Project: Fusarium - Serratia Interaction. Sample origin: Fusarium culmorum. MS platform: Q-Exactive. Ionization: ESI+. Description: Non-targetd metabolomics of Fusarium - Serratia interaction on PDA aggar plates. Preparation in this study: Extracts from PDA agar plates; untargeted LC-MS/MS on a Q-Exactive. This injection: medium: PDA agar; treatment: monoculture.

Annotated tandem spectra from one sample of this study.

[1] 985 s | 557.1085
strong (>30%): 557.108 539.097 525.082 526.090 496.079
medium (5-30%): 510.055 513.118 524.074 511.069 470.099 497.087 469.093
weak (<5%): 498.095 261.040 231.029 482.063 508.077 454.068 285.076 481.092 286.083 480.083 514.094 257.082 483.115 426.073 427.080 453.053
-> The ion is C30H21O11+. Estimated probability 0.91.
Fragment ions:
231.029 C12H7O5+
261.040 C13H9O6+
469.093 C27H17O8+
470.099 C27H18O8+•
496.079 C28H16O9+•
497.087 C28H17O9+
513.118 C29H21O9+
524.074 C29H16O10+•
525.082 C29H17O10+
526.090 C29H18O10+•
539.097 C30H19O10+
557.108 C30H21O11+ precursor

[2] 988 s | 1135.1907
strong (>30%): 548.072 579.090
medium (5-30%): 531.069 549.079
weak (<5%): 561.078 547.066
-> No annotation.

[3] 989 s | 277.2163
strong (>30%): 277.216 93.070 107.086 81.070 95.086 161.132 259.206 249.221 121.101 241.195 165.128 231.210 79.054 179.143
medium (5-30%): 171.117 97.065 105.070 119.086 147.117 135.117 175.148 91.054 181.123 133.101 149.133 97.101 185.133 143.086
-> The ion is C18H29O2+. Estimated probability 1.00.
Fragment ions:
79.054 C6H7+
81.070 C6H9+
91.054 C7H7+
93.070 C7H9+
95.086 C7H11+
97.065 C6H9O+
97.101 C7H13+
105.070 C8H9+
107.086 C8H11+
119.086 C9H11+
121.101 C9H13+
133.101 C10H13+
135.117 C10H15+
143.086 C11H11+
147.117 C11H15+
149.133 C11H17+
161.132 C12H17+
165.128 C11H17O+
175.148 C13H19+
179.143 C12H19O+
181.123 C11H17O2+
231.210 C17H27+
241.195 C18H25+
249.221 C17H29O+
259.206 C18H27O+
277.216 C18H29O2+ precursor

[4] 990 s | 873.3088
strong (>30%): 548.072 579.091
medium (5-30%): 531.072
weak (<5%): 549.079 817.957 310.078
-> No confident match or formula.

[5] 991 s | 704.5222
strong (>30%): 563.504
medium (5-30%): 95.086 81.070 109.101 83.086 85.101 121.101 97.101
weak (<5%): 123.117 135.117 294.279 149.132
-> Fragments are those of a phosphatidylethanolamine. Mass fits PE 33:1, C38H74NO8P, as [M+H]+.
Fragment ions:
81.070 C6H9+
83.086 C6H11+
85.101 C6H13+
95.086 C7H11+
97.101 C7H13+
109.101 C8H13+
121.101 C9H13+
123.117 C9H15+
135.117 C10H15+
563.504 C36H67O4+
